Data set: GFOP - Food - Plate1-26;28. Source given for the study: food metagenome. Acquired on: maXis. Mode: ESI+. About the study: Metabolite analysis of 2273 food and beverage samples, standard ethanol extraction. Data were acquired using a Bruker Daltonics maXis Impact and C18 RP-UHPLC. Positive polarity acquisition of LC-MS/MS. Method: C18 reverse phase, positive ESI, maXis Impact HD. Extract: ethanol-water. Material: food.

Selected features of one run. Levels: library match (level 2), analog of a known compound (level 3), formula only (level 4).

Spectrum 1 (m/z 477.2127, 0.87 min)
[102.0549, 1439] = C4H8NO2+,[104.0525, 1200] = C4H10NS+,[112.0862, 515] = C5H10N3+,[115.0859, 445] = C5H11N2O+,[116.0691, 784] = C5H10NO2+,[146.0620, 3098] = C6H12NOS+,[154.0616, 492],[158.0914, 1139] = C6H12N3O2+,[172.0714, 533] = C6H10N3O3+,[174.0574, 1252] = C7H12NO2S+,[175.1177, 3708] = C6H15N4O2+,[226.1163, 426] = C10H16N3O3+,[227.1030, 900] = C11H11N6+,[269.1237, 1929] = C11H17N4O4+,[287.1342, 1758] = C11H19N4O5+,[304.1597, 398] = C11H22N5O5+,[459.2020, 341],[477.2117, 9999] = C18H33N6O7S+ precursor
Assignment: Ion C18H33N6O7S+, likely [M+H]+ of C18H32N6O7S; structure open. Class: Polypeptides.
Ranked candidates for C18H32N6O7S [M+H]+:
- CSCCC(NC(C)=O)C(=O)NC(CCC(=O)O)C(=O)NC(CCCNC(=N)N)C(=O)O (in silico): 19%
- not listed: 81%

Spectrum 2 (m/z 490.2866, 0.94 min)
[84.0808, 1208] = C5H10N+,[86.0967, 5820] = C5H12N+,[129.1011, 3398],[130.0853, 2499] = C6H12NO2+,[130.1044, 1022],[147.1105, 5400],[173.1272, 922] = C8H17N2O2+,[197.1280, 1676] = C10H17N2O2+,[215.1384, 2020] = C10H19N2O3+,[225.1221, 3994] = C11H17N2O3+,[230.1487, 2971] = C10H20N3O3+,[243.1329, 2983] = C11H19N2O4+,[248.1594, 9857] = C10H22N3O4+,[249.1617, 2335],[344.1796, 1109] = C15H26N3O6+,[361.2413, 1103] = C16H33N4O5+,[472.2806, 969],[490.2854, 9999] = C21H40N5O8+ precursor
Assignment: Ion C21H40N5O8+, likely [M+H]+ of C21H39N5O8; structure open. Class: Polypeptides.

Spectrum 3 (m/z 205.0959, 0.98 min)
[91.0537, 779] = C7H7+,[115.0534, 2014] = C9H7+,[116.0536, 416],[117.0588, 1808],[118.0639, 9999] = C8H8N+,[119.0672, 1125],[130.0636, 2477] = C9H8N+ indolylmethyl (quinolinium),[132.0793, 3564] = C9H10N+,[142.0633, 2851],[143.0712, 5366] = C10H9N+•,[144.0793, 5136] = C10H10N+,[146.0587, 9320] = C9H8NO+,[147.0627, 594],[159.0899, 1390] = C10H11N2+ tryptophan immonium,[170.0587, 1985] = C11H8NO+,[188.0695, 1328] = C11H10NO2+
Assignment: [M+H]+, C11H12N2O2, NC(Cc1c[nH]c2ccccc12)C(=O)O, Tryptophan [level 2]. Belongs to Organoheterocyclic compounds / Indoles and derivatives.

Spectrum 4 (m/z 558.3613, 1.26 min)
[86.0973, 2007],[129.1004, 1307],[130.0863, 831] = C6H12NO2+,[143.1198, 600],[147.1120, 2527] = C6H15N2O2+,[157.0949, 1332],[185.1287, 600],[200.1402, 746],[218.1496, 3891] = C9H20N3O3+,[242.1495, 1355] = C11H20N3O3+,[270.1780, 4448] = C11H22N6O2+•,[289.1872, 3720],[313.1875, 1322] = C16H27NO5+•,[313.2216, 699] = C15H29N4O3+,[341.2178, 1266],[402.2692, 1086] = C18H36N5O5+,[459.2921, 1105],[558.3611, 9999] = C25H48N7O7+ precursor
Assignment: Ion C25H48N7O7+, likely [M+H]+ of C25H47N7O7; structure open. Class: Polypeptides.

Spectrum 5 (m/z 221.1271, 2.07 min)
[84.0813, 1118] = C5H10N+,[91.0519, 443],[93.0697, 450] = C7H9+,[103.0535, 3933] = C8H7+,[105.0453, 433],[120.0795, 9999],[121.0821, 934],[130.0867, 762]
Assignment: Ion C12H17N2O2+, likely [M+H]+ of C12H16N2O2; structure open. Class: Carboxylic acids and derivatives.

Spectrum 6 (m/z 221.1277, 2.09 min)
[84.0815, 1283],[93.0688, 470] = C7H9+,[103.0539, 2805] = C8H7+,[120.0798, 9999],[121.0847, 587],[130.0847, 875] = C6H12NO2+
Assignment: Ion C12H17N2O2+, likely [M+H]+ of C12H16N2O2; structure open. Class: Carboxylic acids and derivatives.

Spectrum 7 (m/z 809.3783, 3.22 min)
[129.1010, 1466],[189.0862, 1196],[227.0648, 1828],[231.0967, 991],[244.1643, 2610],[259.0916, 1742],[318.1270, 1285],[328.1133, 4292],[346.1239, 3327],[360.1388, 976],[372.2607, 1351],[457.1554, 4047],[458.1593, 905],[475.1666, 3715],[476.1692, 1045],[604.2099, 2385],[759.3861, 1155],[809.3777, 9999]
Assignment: Unknown.

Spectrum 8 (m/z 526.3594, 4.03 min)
[72.0802, 449] = C4H10N+,[86.0966, 1224] = C5H12N+,[116.0684, 1423],[120.0798, 521],[129.1022, 1005],[136.0740, 477] = C8H10NO+,[171.1479, 5458] = C9H19N2O+,[172.1523, 654],[185.1644, 1172] = C10H21N2O+,[199.1428, 9999] = C10H19N2O2+,[200.1457, 1284],[213.1593, 1029] = C11H21N2O2+,[215.1361, 806],[312.2281, 3908],[313.2287, 970]
Assignment: Ion C26H48N5O6+, likely [M+H]+ of C26H47N5O6; structure open.
Ranked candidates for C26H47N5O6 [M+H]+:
- CC(C)CC(NC(=O)C(NC(=O)C(N)C(C)C)C(C)C)C(=O)NC(C(=O)N1CCCC1C(=O)O)C(C)C (in silico): 11%
- CCC(C)C(NC(=O)C(NC(=O)C(N)C(C)C)C(C)C)C(=O)NC(C(=O)N1CCCC1C(=O)O)C(C)C (in silico): 5%
- not listed: 84%

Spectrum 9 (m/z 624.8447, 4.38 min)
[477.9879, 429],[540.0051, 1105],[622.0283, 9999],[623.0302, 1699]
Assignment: Not annotated.

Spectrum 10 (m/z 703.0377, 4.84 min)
[86.0965, 4714] = C5H12N+,[120.0797, 9999],[129.1008, 4323],[183.1123, 3513],[187.0690, 1584],[200.1382, 2472] = C9H18N3O2+,[211.1066, 2956],[228.1328, 4982],[229.0980, 2123],[234.1244, 2419] = C9H17FN3O3+,[244.1647, 5786],[263.1015, 4067],[334.1385, 5532],[342.1843, 1688],[643.3434, 3237],[643.8445, 3071],[644.0076, 1556] = C16H18BrFN8O14+•,[699.8862, 1682]
Assignment: Level 4: C19H21BrF2N8O14 | [M+H]+.

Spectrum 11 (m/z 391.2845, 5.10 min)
[105.0703, 816],[119.0851, 1415] = C9H11+,[145.1010, 1817] = C11H13+,[147.1153, 1284] = C11H15+,[149.1302, 906],[159.1144, 1391],[161.1316, 1380] = C12H17+,[173.1320, 988] = C13H17+,[175.1478, 761] = C13H19+,[199.1467, 1081] = C15H19+,[207.1367, 771] = C13H19O2+,[213.1625, 1959] = C16H21+,[215.1792, 692] = C16H23+,[241.1931, 964] = C18H25+,[319.2385, 916] = C24H31+,[337.2491, 1780] = C24H33O+,[355.2631, 9999],[356.2678, 1894]
Assignment: [M+H-H2O]+, C24H40O5, CC(CCC(=O)O)C1CCC2C3C(O)CC4CC(O)CCC4(C)C3CC(O)C12C, cholic acid [level 2]. Belongs to Steroids and steroid derivatives.

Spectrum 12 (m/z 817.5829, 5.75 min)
[355.2621, 9999] = C24H35O2+,[356.2661, 2910],[373.2732, 5214] = C24H37O3+,[374.2759, 1417]
Assignment: Composition C48H81O10+; not identified further. Class: Steroids and steroid derivatives.
Ranked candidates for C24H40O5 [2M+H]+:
- cholic acid, CC(CCC(=O)O)C1CCC2C3C(O)CC4CC(O)CCC4(C)C3CC(O)C12C: 30%
- not listed: 70%

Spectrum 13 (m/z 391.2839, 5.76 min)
[105.0688, 1182] = C8H9+,[133.1008, 1308] = C10H13+,[135.1165, 1268] = C10H15+,[145.0999, 2243] = C11H13+,[147.1162, 2123] = C11H15+,[159.1190, 1926],[161.1310, 1459] = C12H17+,[171.1134, 1274],[193.1204, 1234] = C12H17O2+,[199.1461, 1142] = C15H19+,[213.1642, 3471],[215.1767, 1268],[245.1535, 1788] = C16H21O2+,[247.1661, 1431],[261.1809, 1966],[337.2538, 1142],[355.2614, 9999] = C24H35O2+,[356.2662, 2561]
Assignment: C24H40O5, seen as [M+H-H2O]+. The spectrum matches cholic acid, CC(CCC(=O)O)C1CCC2C3C(O)CC4CC(O)CCC4(C)C3CC(O)C12C (MSI level 2). Class: Lipids and lipid-like molecules / Steroids and steroid derivatives.

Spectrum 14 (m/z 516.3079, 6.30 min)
[86.0978, 436],[104.1064, 1655] = C5H14NO+,[124.9971, 532],[184.0717, 9999] = C5H15NO4P+,[185.0755, 632],[258.1087, 520] = C8H21NO6P+,[516.3071, 1820] = C26H47NO7P+ precursor
Assignment: [M+H]+ of LPC 18:4, C26H46NO7P (rule-based lipid annotation).

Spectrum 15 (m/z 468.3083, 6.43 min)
[104.1062, 1703] = C5H14NO+,[125.0003, 527],[184.0717, 9999] = C5H15NO4P+,[185.0754, 652],[285.2392, 707] = C17H33O3+,[468.3083, 1741] = C22H47NO7P+ precursor
Assignment: LPC 14:0, C22H46NO7P, [M+H]+; lysophosphatidylcholine by its class-specific fragments.

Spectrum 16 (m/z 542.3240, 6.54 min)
[86.0965, 427] = C5H12N+,[104.1064, 2047] = C5H14NO+,[124.9987, 705] = C2H6O4P+,[184.0721, 9999] = C5H15NO4P+,[185.0755, 615],[542.3242, 1857] = C28H49NO7P+ precursor
Assignment: lysophosphatidylcholine; LPC 20:5; C28H48NO7P; [M+H]+.

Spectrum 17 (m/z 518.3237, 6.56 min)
[86.0964, 485] = C5H12N+,[104.1063, 1911] = C5H14NO+,[124.9986, 738] = C2H6O4P+,[184.0721, 9999] = C5H15NO4P+,[185.0746, 666],[518.3234, 1861] = C26H49NO7P+ precursor
Assignment: [M+H]+ of LPC 18:3, C26H48NO7P (rule-based lipid annotation).

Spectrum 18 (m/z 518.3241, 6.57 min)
[86.0966, 459] = C5H12N+,[104.1063, 2151] = C5H14NO+,[124.9987, 931] = C2H6O4P+,[184.0720, 9999] = C5H15NO4P+,[185.0754, 592],[518.3240, 1407] = C26H49NO7P+ precursor
Assignment: lysophosphatidylcholine; LPC 18:3; C26H48NO7P; [M+H]+.

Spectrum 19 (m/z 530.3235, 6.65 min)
[86.0970, 415],[104.1059, 2654] = C5H14NO+,[125.0046, 625],[184.0719, 9999] = C5H15NO4P+,[530.3220, 1500] = C27H49NO7P+ precursor
Assignment: Fragments are those of a lysophosphatidylcholine. Mass fits LPC 19:4, C27H48NO7P, as [M+H]+.

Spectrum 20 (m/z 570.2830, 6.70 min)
[88.0389, 2462],[91.0537, 1075] = C7H7+,[93.0701, 1014] = C7H9+,[98.9836, 3154] = H4O4P+,[105.0689, 1008] = C8H9+,[106.0492, 1271] = C3H8NO3+,[107.0849, 1004] = C8H11+,[119.0845, 1229] = C9H11+,[131.0845, 1891] = C10H11+,[133.0993, 1146],[143.0834, 1041],[145.0999, 1850] = C11H13+,[155.0090, 1743] = C3H8O5P+,[171.1153, 1123] = C13H15+,[173.0199, 3437] = C3H10O6P+,[385.2729, 9999] = C25H37O3+,[386.2768, 2966],[398.2680, 1167] = C25H36NO3+
Assignment: Lipid LPS 22:6 (C28H44NO9P, [M+H]+), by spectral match. (lysophosphatidylserine)

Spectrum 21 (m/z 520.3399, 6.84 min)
[86.0963, 529] = C5H12N+,[104.1064, 2096] = C5H14NO+,[124.9987, 794] = C2H6O4P+,[184.0721, 9999] = C5H15NO4P+,[185.0753, 713],[520.3394, 2073] = C26H51NO7P+ precursor
Assignment: Fragments are those of a lysophosphatidylcholine. Mass fits LPC 18:2, C26H50NO7P, as [M+H]+.

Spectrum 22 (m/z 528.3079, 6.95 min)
[95.0856, 790] = C7H11+,[98.9841, 1169] = H4O4P+,[119.0852, 835] = C9H11+,[131.0828, 1004],[133.0981, 804],[135.1180, 670],[145.1002, 1182] = C11H13+,[147.1172, 677],[159.1140, 767],[173.0214, 846],[175.1460, 670],[184.0732, 712] = C5H15NO4P+,[216.0604, 663],[356.2938, 2355] = C24H38NO+,[357.2972, 653],[387.2890, 9999] = C25H39O3+,[388.2906, 3945],[471.2448, 729]
Assignment: Composition C27H47NO7P+; not identified further. Class: Glycerophospholipids.

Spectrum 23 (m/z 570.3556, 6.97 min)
[104.1064, 2102] = C5H14NO+,[124.9988, 589] = C2H6O4P+,[184.0721, 9999] = C5H15NO4P+,[185.0752, 618],[552.3444, 462] = C30H51NO6P+,[570.3552, 2671] = C30H53NO7P+ precursor
Assignment: Lipid: LPC 22:5 (C30H52NO7P, [M+H]+).

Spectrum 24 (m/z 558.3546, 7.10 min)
[86.0960, 456] = C5H12N+,[104.1066, 2058] = C5H14NO+,[124.9997, 492] = C2H6O4P+,[184.0720, 9999] = C5H15NO4P+,[185.0753, 751],[558.3546, 3008] = C29H53NO7P+ precursor
Assignment: lysophosphatidylcholine; LPC 21:4; C29H52NO7P; [M+H]+.

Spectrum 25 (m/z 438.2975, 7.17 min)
[155.0107, 828],[266.2841, 9999] = C18H36N+,[267.2892, 2519],[284.2883, 1631],[364.2583, 1020] = C18H39NO4P+,[420.2865, 515] = C21H43NO5P+,[438.2995, 470] = C21H45NO6P+ precursor
Assignment: Tentative: LPE O-16:1 (C21H44NO6P, [M+H]+). (ether lysophosphatidylethanolamine)

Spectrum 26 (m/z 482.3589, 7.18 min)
[86.0971, 1204],[104.1064, 8730] = C5H14NO+,[105.1107, 480],[124.9985, 3911] = C2H6O4P+,[166.0615, 481] = C5H13NO3P+,[181.0249, 914],[184.0718, 9999] = C5H15NO4P+,[185.0754, 561],[240.0966, 584],[480.3428, 2273],[482.3604, 6611] = C24H53NO6P+ precursor
Assignment: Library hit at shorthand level: LPC O-16:0 | C24H52NO6P | [M+H]+. Branching and the place of the chain on the backbone are not determined. Class: ether lysophosphatidylcholine.

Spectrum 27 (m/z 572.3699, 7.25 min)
[104.1067, 1754] = C5H14NO+,[184.0719, 9999] = C5H15NO4P+,[185.0766, 668],[570.3549, 630],[572.3688, 1382] = C30H55NO7P+ precursor
Assignment: [M+H]+ of LPC 22:4, C30H54NO7P (rule-based lipid annotation).

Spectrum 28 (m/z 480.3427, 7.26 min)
[86.0947, 588],[98.9834, 666] = H4O4P+,[104.1053, 2298],[124.9982, 1717] = C2H6O4P+,[181.0229, 503],[184.0717, 9999] = C5H15NO4P+,[185.0726, 1045],[202.0628, 1091],[240.1001, 771],[480.3457, 4912] = C24H51NO6P+ precursor
Assignment: Composition C24H51NO6P+; not identified further. Class: Glycerophospholipids.

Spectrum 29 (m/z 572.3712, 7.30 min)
[104.1065, 2174] = C5H14NO+,[124.9987, 592] = C2H6O4P+,[184.0721, 9999] = C5H15NO4P+,[185.0753, 606],[554.3606, 438],[572.3708, 2362] = C30H55NO7P+ precursor
Assignment: Level 3: LPC 22:4 | C30H54NO7P | [M+H]+.
